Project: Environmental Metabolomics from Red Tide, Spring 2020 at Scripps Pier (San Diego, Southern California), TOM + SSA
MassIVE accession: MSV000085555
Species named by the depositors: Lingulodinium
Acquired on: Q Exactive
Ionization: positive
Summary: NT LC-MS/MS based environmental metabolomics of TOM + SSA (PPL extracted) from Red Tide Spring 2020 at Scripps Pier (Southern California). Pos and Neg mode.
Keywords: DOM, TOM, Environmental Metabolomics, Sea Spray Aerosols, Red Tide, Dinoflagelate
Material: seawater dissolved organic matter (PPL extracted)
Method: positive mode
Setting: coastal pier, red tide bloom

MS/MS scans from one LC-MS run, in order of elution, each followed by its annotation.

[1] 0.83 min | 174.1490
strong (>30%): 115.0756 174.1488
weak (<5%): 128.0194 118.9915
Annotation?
Ion formula C9H20NO2+; adduct and structure open.
Peak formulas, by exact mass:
- 174.1488 precursor
- 115.0756 C6H11O2+ loss of C3H9N
Structure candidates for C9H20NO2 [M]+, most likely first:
- [(2R)-2-hydroxy-4-oxohexyl]-trimethylazanium, CCC(=O)CC(O)C[N+](C)(C)C, p=17%
- Butyrylcholine, CCCC(=O)OCC[N+](C)(C)C, p=5%
- none of these, p=78%

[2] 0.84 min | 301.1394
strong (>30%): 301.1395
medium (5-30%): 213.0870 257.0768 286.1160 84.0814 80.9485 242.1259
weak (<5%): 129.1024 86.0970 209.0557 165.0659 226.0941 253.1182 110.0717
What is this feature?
Ion C13H21N2O6+, likely [M+H]+ of C13H20N2O6; structure open. Likely class: Carboxylic acids and derivatives.
Peak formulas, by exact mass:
- 301.1395 precursor
- 286.1160 C12H18N2O6+•
- 257.0768 C10H13N2O6+ loss of C3H8
- 253.1182 C12H17N2O4+ loss of CH4O2
- 242.1259 C11H18N2O4+•
- 226.0941 C10H14N2O4+•
- 213.0870 C9H13N2O4+ loss of C4H8O2
- 165.0659 C8H9N2O2+
- 86.0970 C5H12N+
- 84.0814 C5H10N+

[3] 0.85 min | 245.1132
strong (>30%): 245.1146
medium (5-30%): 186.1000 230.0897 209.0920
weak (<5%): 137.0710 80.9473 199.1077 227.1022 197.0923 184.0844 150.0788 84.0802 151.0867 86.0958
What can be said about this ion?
Ion formula C10H17N2O5+; adduct and structure open. Likely class: Carboxylic acids and derivatives.
Peak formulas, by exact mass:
- 245.1146 precursor
- 230.0897 C9H14N2O5+•
- 227.1022 C10H15N2O4+ loss of H2O
- 209.0920 C10H13N2O3+ loss of 2 H2O
- 199.1077 C9H15N2O3+ loss of CH2O2
- 197.0923 C9H13N2O3+ loss of CH4O2
- 151.0867 C8H11N2O+ loss of C2H6O4
- 137.0710 C7H9N2O+
- 86.0958 C5H12N+
- 84.0802 C5H10N+

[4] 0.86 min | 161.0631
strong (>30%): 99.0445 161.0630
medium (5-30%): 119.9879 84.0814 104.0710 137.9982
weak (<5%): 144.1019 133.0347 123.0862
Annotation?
Ion formula C7H13O2S+; adduct and structure open. This ion alone may not settle the call.
Peak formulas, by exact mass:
- 161.0630 precursor
- 99.0445 C5H7O2+ loss of C2H6S

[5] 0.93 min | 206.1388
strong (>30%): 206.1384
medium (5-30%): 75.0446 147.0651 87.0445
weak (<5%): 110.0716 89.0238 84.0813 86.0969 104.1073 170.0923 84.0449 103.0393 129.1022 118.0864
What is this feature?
Ion formula C9H20NO4+; adduct and structure open.
Peak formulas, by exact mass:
- 206.1384 precursor
- 147.0651 C6H11O4+ loss of C3H9N
- 118.0864 C5H12NO2+ loss of C4H8O2
- 104.1073 C5H14NO+
- 103.0393 C4H7O3+
- 89.0238 C3H5O3+
- 87.0445 C4H7O2+
- 86.0969 C5H12N+
- 84.0813 C5H10N+
- 84.0449 C4H6NO+
- 75.0446 C3H7O2+

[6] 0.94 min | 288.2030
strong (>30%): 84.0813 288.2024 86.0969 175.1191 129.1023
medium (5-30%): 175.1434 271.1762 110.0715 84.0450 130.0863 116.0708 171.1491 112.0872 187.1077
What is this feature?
Ion C12H26N5O3+, likely [M+H]+ of C12H25N5O3; structure open. Likely class: Carboxylic acids and derivatives.
Peak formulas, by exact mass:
- 288.2024 precursor
- 271.1762 C12H23N4O3+ loss of NH3
- 187.1077 C8H15N2O3+
- 175.1434 C8H19N2O2+
- 175.1191 C6H15N4O2+
- 171.1491 C9H19N2O+
- 130.0863 C6H12NO2+
- 116.0708 C5H10NO2+
- 112.0872 C5H10N3+
- 110.0715 C5H8N3+
- 86.0969 C5H12N+
- 84.0813 C5H10N+
- 84.0450 C4H6NO+
Structure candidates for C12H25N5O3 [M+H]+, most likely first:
- LR dipeptide, CC(C)CC(N)C(=O)NC(CCCN=C(N)N)C(=O)O, p=19%
- isoleucylarginine, CCC(C)C(N)C(=O)NC(CCCN=C(N)N)C(=O)O, p=7%
- none of these, p=74%

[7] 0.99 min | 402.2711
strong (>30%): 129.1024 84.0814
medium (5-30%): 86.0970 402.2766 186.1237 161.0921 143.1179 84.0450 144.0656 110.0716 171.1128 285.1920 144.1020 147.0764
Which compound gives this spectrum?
Ion C18H36N5O5+, likely [M+H]+ of C18H35N5O5; structure open.
Peak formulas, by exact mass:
- 285.1920 C13H25N4O3+
- 186.1237 C8H16N3O2+
- 171.1128 C8H15N2O2+
- 161.0921 C6H13N2O3+
- 147.0764 C5H11N2O3+
- 144.1020 C7H14NO2+
- 144.0656 C6H10NO3+
- 143.1179 C7H15N2O+
- 110.0716 C5H8N3+
- 86.0970 C5H12N+
- 84.0814 C5H10N+
- 84.0450 C4H6NO+

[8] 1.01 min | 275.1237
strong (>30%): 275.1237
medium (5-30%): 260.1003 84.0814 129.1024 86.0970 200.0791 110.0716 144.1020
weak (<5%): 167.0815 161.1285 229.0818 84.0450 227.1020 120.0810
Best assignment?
Ion C11H19N2O6+, likely [M+H]+ of C11H18N2O6; structure open. Likely class: Carboxylic acids and derivatives.
Peak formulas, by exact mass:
- 275.1237 precursor
- 260.1003 C10H16N2O6+•
- 229.0818 C9H13N2O5+ loss of C2H6O
- 227.1020 C10H15N2O4+ loss of CH4O2
- 200.0791 C8H12N2O4+•
- 167.0815 C8H11N2O2+
- 161.1285 C7H17N2O2+
- 144.1020 C7H14NO2+
- 86.0970 C5H12N+
- 84.0814 C5H10N+
- 84.0450 C4H6NO+

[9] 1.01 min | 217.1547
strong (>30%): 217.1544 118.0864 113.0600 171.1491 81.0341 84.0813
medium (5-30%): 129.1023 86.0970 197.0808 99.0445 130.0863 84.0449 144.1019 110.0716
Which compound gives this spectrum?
Ion C10H21N2O3+, likely [M+H]+ of C10H20N2O3; structure open. Likely class: Carboxylic acids and derivatives.
Peak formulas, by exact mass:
- 217.1544 precursor
- 171.1491 C9H19N2O+ loss of CH2O2
- 144.1019 C7H14NO2+ loss of C3H7NO
- 130.0863 C6H12NO2+ loss of C4H9NO
- 118.0864 C5H12NO2+ loss of C5H9NO
- 113.0600 C6H9O2+
- 99.0445 C5H7O2+
- 86.0970 C5H12N+
- 84.0813 C5H10N+
- 84.0449 C4H6NO+
- 81.0341 C5H5O+

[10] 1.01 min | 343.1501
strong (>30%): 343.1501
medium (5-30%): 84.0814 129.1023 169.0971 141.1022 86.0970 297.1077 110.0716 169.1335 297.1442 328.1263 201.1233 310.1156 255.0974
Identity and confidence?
Ion C15H23N2O7+, likely [M+H]+ of C15H22N2O7; structure open. Likely class: Carboxylic acids and derivatives.
Peak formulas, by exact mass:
- 343.1501 precursor
- 328.1263 C14H20N2O7+•
- 310.1156 C14H18N2O6+•
- 297.1442 C14H21N2O5+ loss of CH2O2
- 297.1077 C13H17N2O6+ loss of C2H6O
- 255.0974 C11H15N2O5+ loss of C4H8O2
- 201.1233 C9H17N2O3+
- 169.1335 C9H17N2O+
- 169.0971 C8H13N2O2+
- 141.1022 C7H13N2O+
- 86.0970 C5H12N+
- 84.0814 C5H10N+
Structure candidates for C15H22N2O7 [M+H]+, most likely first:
- COC1=C(N2CCCC2C(=O)O)CC(O)(CO)CC1=NCC(=O)O (in silico), p=10%
- CC=C(N=C1CC(O)(CO)CC(NCC(=O)O)=C1OC)C(=O)OC (in silico), p=3%
- none of these, p=87%

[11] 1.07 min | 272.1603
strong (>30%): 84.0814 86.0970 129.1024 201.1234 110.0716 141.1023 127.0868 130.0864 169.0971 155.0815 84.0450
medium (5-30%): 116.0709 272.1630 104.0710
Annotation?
Ion C12H22N3O4+, likely [M+H]+ of C12H21N3O4; structure open.
Peak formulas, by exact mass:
- 272.1630 precursor
- 201.1234 C9H17N2O3+ loss of C3H5NO
- 169.0971 C8H13N2O2+
- 155.0815 C7H11N2O2+
- 141.1023 C7H13N2O+
- 130.0864 C6H12NO2+
- 127.0868 C6H11N2O+
- 116.0709 C5H10NO2+
- 110.0716 C5H8N3+
- 104.0710 C4H10NO2+
- 86.0970 C5H12N+
- 84.0814 C5H10N+
- 84.0450 C4H6NO+

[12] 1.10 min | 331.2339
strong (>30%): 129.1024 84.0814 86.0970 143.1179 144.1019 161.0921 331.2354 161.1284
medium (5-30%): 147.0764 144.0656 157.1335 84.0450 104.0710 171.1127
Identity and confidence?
Ion C15H31N4O4+, likely [M+H]+ of C15H30N4O4; structure open.
Peak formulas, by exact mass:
- 331.2354 precursor
- 171.1127 C8H15N2O2+
- 161.1284 C7H17N2O2+
- 161.0921 C6H13N2O3+
- 157.1335 C8H17N2O+
- 147.0764 C5H11N2O3+
- 144.1019 C7H14NO2+
- 144.0656 C6H10NO3+
- 143.1179 C7H15N2O+
- 104.0710 C4H10NO2+
- 86.0970 C5H12N+
- 84.0814 C5H10N+
- 84.0450 C4H6NO+

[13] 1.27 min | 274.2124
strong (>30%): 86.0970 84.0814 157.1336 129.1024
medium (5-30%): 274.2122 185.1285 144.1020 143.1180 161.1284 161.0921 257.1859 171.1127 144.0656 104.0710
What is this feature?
Ion C13H28N3O3+, likely [M+H]+ of C13H27N3O3; structure open. Likely class: Carboxylic acids and derivatives.
Peak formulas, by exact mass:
- 274.2122 precursor
- 257.1859 C13H25N2O3+ loss of NH3
- 185.1285 C9H17N2O2+ loss of C4H11NO
- 171.1127 C8H15N2O2+
- 161.1284 C7H17N2O2+
- 161.0921 C6H13N2O3+
- 157.1336 C8H17N2O+
- 144.1020 C7H14NO2+
- 144.0656 C6H10NO3+
- 143.1180 C7H15N2O+
- 104.0710 C4H10NO2+
- 86.0970 C5H12N+
- 84.0814 C5H10N+

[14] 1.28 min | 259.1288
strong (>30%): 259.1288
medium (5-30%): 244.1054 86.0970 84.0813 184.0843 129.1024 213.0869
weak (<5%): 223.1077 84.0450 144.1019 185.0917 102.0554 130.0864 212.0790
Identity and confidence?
Ion C11H19N2O5+, likely [M+H]+ of C11H18N2O5; structure open. Likely class: Carboxylic acids and derivatives.
Peak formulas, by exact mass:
- 259.1288 precursor
- 244.1054 C10H16N2O5+•
- 223.1077 C11H15N2O3+ loss of 2 H2O
- 213.0869 C9H13N2O4+ loss of C2H6O
- 212.0790 C9H12N2O4+•
- 185.0917 C8H13N2O3+ loss of C3H6O2
- 184.0843 C8H12N2O3+•
- 144.1019 C7H14NO2+
- 130.0864 C6H12NO2+
- 102.0554 C4H8NO2+
- 86.0970 C5H12N+
- 84.0813 C5H10N+
- 84.0450 C4H6NO+

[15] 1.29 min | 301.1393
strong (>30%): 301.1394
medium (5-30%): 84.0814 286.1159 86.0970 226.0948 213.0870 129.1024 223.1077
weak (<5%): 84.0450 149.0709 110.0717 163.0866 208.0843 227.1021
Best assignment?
Ion C13H21N2O6+, likely [M+H]+ of C13H20N2O6; structure open.
Peak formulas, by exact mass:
- 301.1394 precursor
- 286.1159 C12H18N2O6+•
- 227.1021 C10H15N2O4+ loss of C3H6O2
- 226.0948 C10H14N2O4+•
- 223.1077 C11H15N2O3+ loss of C2H6O3
- 213.0870 C9H13N2O4+ loss of C4H8O2
- 208.0843 C10H12N2O3+•
- 163.0866 C9H11N2O+
- 149.0709 C8H9N2O+
- 86.0970 C5H12N+
- 84.0814 C5H10N+
- 84.0450 C4H6NO+

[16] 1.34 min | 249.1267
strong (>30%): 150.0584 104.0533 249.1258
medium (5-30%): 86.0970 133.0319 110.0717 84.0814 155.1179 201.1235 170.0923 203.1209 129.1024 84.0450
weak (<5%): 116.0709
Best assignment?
Ion C10H21N2O3S+, likely [M+H]+ of C10H20N2O3S; structure open. Likely class: Carboxylic acids and derivatives.
Peak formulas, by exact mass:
- 249.1258 precursor
- 203.1209 C9H19N2OS+ loss of CH2O2
- 201.1235 C9H17N2O3+ loss of CH4S
- 155.1179 C8H15N2O+ loss of C2H6O2S
- 150.0584 C5H12NO2S+ loss of C5H9NO
- 133.0319 C5H9O2S+
- 116.0709 C5H10NO2+
- 104.0533 C4H10NS+
- 86.0970 C5H12N+
- 84.0814 C5H10N+
- 84.0450 C4H6NO+

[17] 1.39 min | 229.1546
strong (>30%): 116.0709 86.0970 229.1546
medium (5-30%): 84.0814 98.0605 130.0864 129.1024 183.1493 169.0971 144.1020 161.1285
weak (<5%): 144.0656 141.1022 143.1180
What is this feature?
Level 3: related to the [M+H]+ ion of Leu-Glu, CC(C)CC(N)C(=O)NC(CCC(=O)O)C(=O)O, with -O2 (-31.9898 Da). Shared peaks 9, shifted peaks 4. Ion C11H21N2O3+, neutral C11H20N2O3. The formula is firmer than the structure.
Peak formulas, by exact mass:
- 229.1546 precursor
- 183.1493 C10H19N2O+ loss of CH2O2
- 143.1180 C7H15N2O+ loss of C4H6O2
- 130.0864 C6H12NO2+ loss of C5H9NO
- 116.0709 C5H10NO2+
- 98.0605 C5H8NO+
- 86.0970 C5H12N+
- 84.0814 C5H10N+

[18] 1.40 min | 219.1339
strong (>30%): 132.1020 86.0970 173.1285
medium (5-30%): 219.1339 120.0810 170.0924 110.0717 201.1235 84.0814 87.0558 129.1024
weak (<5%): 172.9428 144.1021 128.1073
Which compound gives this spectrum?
Ion C9H19N2O4+, likely [M+H]+ of C9H18N2O4; structure open. Likely class: Carboxylic acids and derivatives.
Peak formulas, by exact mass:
- 219.1339 precursor
- 201.1235 C9H17N2O3+ loss of H2O
- 173.1285 C8H17N2O2+ loss of CH2O2
- 144.1021 C7H14NO2+ loss of C2H5NO2
- 132.1020 C6H14NO2+ loss of C3H5NO2
- 128.1073 C7H14NO+ loss of C2H5NO3
- 87.0558 C3H7N2O+
- 86.0970 C5H12N+
- 84.0814 C5H10N+
Structure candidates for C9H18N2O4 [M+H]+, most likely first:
- Serylleucine, CC(C)CC(NC(=O)C(N)CO)C(=O)O, p=30%
- Ser-Ile, CCC(C)C(NC(=O)C(N)CO)C(=O)O, p=6%
- none of these, p=64%

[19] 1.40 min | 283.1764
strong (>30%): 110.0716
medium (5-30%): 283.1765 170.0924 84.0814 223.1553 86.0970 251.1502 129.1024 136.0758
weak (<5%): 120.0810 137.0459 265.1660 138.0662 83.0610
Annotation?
Level 3: related to the [M+H]+ ion of Histidinyl-Leucine, CC(C)CC(NC(=O)C(N)Cc1c[nH]cn1)C(=O)O, with +CH2 (+14.0157 Da). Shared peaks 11, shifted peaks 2. Formula C13H22N4O3, [M+H]+. Probably one more CH2 (methylated form or homolog); the site is not known. The formula is firmer than the structure.
Peak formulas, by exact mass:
- 283.1765 precursor
- 265.1660 C13H21N4O2+ loss of H2O
- 251.1502 C12H19N4O2+ loss of CH4O
- 223.1553 C11H19N4O+ loss of C2H4O2
- 170.0924 C7H12N3O2+
- 138.0662 C6H8N3O+
- 137.0459 C5H5N4O+
- 136.0758 C8H10NO+
- 110.0716 C5H8N3+
- 86.0970 C5H12N+
- 84.0814 C5H10N+
- 83.0610 C4H7N2+

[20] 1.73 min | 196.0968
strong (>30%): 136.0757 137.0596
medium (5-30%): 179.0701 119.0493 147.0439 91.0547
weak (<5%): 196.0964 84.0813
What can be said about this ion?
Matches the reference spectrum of Tyrosine methyl ester. Formula C10H13NO3, ion [M+H]+, structure COC(=O)C(N)Cc1ccc(O)cc1. (Carboxylic acids and derivatives).
Peak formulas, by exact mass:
- 196.0964 precursor
- 179.0701 C10H11O3+ loss of NH3
- 147.0439 C9H7O2+ loss of CH7NO
- 137.0596 C8H9O2+ loss of C2H5NO
- 136.0757 C8H10NO+ tyrosine immonium
- 119.0493 C8H7O+ loss of C2H7NO2
- 91.0547 C7H7+ benzyl/tropylium

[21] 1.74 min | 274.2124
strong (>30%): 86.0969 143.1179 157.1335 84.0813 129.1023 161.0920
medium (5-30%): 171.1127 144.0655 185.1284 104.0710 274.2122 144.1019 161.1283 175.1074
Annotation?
Ion C13H28N3O3+, likely [M+H]+ of C13H27N3O3; structure open. Likely class: Carboxylic acids and derivatives.
Peak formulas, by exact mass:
- 274.2122 precursor
- 185.1284 C9H17N2O2+ loss of C4H11NO
- 175.1074 C7H15N2O3+ loss of C6H13N
- 171.1127 C8H15N2O2+
- 161.1283 C7H17N2O2+
- 161.0920 C6H13N2O3+
- 157.1335 C8H17N2O+
- 144.1019 C7H14NO2+
- 144.0655 C6H10NO3+
- 143.1179 C7H15N2O+
- 104.0710 C4H10NO2+
- 86.0969 C5H12N+
- 84.0813 C5H10N+

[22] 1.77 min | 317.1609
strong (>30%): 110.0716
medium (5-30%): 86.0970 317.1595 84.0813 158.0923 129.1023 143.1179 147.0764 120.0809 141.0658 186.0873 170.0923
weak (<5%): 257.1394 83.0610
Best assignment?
Ion C16H21N4O3+, likely [M+H]+ of C16H20N4O3; structure open. Likely class: Carboxylic acids and derivatives.
Peak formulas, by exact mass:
- 317.1595 precursor
- 257.1394 C14H17N4O+ loss of C2H4O2
- 186.0873 C7H12N3O3+
- 170.0923 C7H12N3O2+
- 158.0923 C6H12N3O2+
- 147.0764 C5H11N2O3+
- 143.1179 C7H15N2O+
- 141.0658 C6H9N2O2+
- 110.0716 C5H8N3+
- 86.0970 C5H12N+
- 84.0813 C5H10N+
- 83.0610 C4H7N2+
Structure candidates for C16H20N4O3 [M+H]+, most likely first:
- COC(=O)C(Cc1ccccc1)NC(=O)C(N)Cc1cnc[nH]1 (in silico), p=12%
- none of these, p=88%

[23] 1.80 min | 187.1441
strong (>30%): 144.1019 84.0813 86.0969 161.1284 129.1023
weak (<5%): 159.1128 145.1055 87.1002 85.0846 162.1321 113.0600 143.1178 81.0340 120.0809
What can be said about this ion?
Ion formula C9H19N2O2+; adduct and structure open.
Peak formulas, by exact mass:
- 161.1284 C7H17N2O2+ loss of C2H2
- 159.1128 C7H15N2O2+ loss of C2H4
- 144.1019 C7H14NO2+ loss of C2H5N
- 86.0969 C5H12N+
- 84.0813 C5H10N+

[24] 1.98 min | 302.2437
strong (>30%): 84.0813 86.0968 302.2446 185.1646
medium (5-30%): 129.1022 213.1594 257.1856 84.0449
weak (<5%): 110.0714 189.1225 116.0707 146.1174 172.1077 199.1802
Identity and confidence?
Ion C15H32N3O3+, likely [M+H]+ of C15H31N3O3; structure open.
Peak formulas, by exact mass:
- 302.2446 precursor
- 257.1856 C13H25N2O3+ loss of C2H7N
- 213.1594 C11H21N2O2+ loss of C4H11NO
- 199.1802 C11H23N2O+
- 189.1225 C8H17N2O3+
- 185.1646 C10H21N2O+
- 172.1077 C7H14N3O2+
- 146.1174 C7H16NO2+
- 116.0707 C5H10NO2+
- 110.0714 C5H8N3+
- 86.0968 C5H12N+
- 84.0813 C5H10N+
- 84.0449 C4H6NO+

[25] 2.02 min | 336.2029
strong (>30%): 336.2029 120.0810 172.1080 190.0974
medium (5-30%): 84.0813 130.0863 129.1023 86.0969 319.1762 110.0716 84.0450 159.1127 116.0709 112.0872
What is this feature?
Ion C16H26N5O3+, likely [M+H]+ of C16H25N5O3; structure open. Likely class: Carboxylic acids and derivatives.
Peak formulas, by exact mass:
- 336.2029 precursor
- 319.1762 C16H23N4O3+ loss of NH3
- 190.0974 C10H12N3O+
- 172.1080 C7H14N3O2+
- 159.1127 C7H15N2O2+
- 130.0863 C6H12NO2+
- 116.0709 C5H10NO2+
- 112.0872 C5H10N3+
- 110.0716 C5H8N3+
- 86.0969 C5H12N+
- 84.0813 C5H10N+
- 84.0450 C4H6NO+

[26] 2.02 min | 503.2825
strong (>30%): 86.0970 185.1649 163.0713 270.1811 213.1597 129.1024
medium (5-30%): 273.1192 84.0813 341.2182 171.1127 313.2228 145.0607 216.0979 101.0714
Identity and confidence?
Ion C21H39N6O8+, likely [M+H]+ of C21H38N6O8; structure open. Likely class: Polypeptides.
Peak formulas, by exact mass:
- 313.2228 C15H29N4O3+
- 273.1192 C10H17N4O5+
- 270.1811 C13H24N3O3+
- 216.0979 C8H14N3O4+
- 213.1597 C11H21N2O2+
- 185.1649 C10H21N2O+
- 171.1127 C8H15N2O2+
- 163.0713 C5H11N2O4+
- 145.0607 C5H9N2O3+
- 101.0714 C4H9N2O+
- 86.0970 C5H12N+
- 84.0813 C5H10N+

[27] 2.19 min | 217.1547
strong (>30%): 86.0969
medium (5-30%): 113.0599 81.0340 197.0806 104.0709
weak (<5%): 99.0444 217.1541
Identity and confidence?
Ion C10H21N2O3+, likely [M+H]+ of C10H20N2O3; structure open. Likely class: Carboxylic acids and derivatives.
Peak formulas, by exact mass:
- 217.1541 precursor
- 113.0599 C6H9O2+
- 104.0709 C4H10NO2+
- 99.0444 C5H7O2+
- 86.0969 C5H12N+
- 81.0340 C5H5O+

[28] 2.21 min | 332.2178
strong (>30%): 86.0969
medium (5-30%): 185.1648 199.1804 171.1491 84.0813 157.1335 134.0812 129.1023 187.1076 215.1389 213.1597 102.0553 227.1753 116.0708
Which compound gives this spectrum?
Ion C15H30N3O5+, likely [M+H]+ of C15H29N3O5; structure open.
Peak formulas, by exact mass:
- 227.1753 C12H23N2O2+
- 215.1389 C10H19N2O3+
- 213.1597 C11H21N2O2+
- 199.1804 C11H23N2O+
- 187.1076 C8H15N2O3+
- 185.1648 C10H21N2O+
- 171.1491 C9H19N2O+
- 157.1335 C8H17N2O+
- 134.0812 C5H12NO3+
- 116.0708 C5H10NO2+
- 102.0553 C4H8NO2+
- 86.0969 C5H12N+
- 84.0813 C5H10N+
Structure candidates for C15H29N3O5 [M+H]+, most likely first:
- Leu-Val-Thr, CC(C)CC(N)C(=O)NC(C(=O)NC(C(=O)O)C(C)O)C(C)C, p=9%
- Val-Leu-Thr, CC(C)CC(NC(=O)C(N)C(C)C)C(=O)NC(C(=O)O)C(C)O, p=5%
- Ile-Val-Thr, CCC(C)C(N)C(=O)NC(C(=O)NC(C(=O)O)C(C)O)C(C)C, p=4%
- none of these, p=82%

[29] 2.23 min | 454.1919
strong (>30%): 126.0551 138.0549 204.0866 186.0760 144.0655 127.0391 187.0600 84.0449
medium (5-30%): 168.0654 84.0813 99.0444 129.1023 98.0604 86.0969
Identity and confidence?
Ion C18H32NO12+, likely [M+H]+ of C18H31NO12; structure open. Likely class: Organooxygen compounds.
Peak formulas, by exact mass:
- 204.0866 C8H14NO5+
- 187.0600 C8H11O5+
- 186.0760 C8H12NO4+
- 168.0654 C8H10NO3+
- 144.0655 C6H10NO3+
- 138.0549 C7H8NO2+
- 127.0391 C6H7O3+
- 126.0551 C6H8NO2+
- 99.0444 C5H7O2+
- 98.0604 C5H8NO+
- 86.0969 C5H12N+
- 84.0813 C5H10N+
- 84.0449 C4H6NO+

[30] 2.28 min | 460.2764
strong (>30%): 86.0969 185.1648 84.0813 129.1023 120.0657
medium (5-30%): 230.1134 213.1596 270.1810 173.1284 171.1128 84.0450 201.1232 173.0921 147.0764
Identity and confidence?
Ion C20H38N5O7+, likely [M+H]+ of C20H37N5O7; structure open.
Peak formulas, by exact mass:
- 270.1810 C13H24N3O3+
- 230.1134 C9H16N3O4+
- 213.1596 C11H21N2O2+
- 201.1232 C9H17N2O3+
- 185.1648 C10H21N2O+
- 173.1284 C8H17N2O2+
- 173.0921 C7H13N2O3+
- 171.1128 C8H15N2O2+
- 147.0764 C5H11N2O3+
- 86.0969 C5H12N+
- 84.0813 C5H10N+
- 84.0450 C4H6NO+
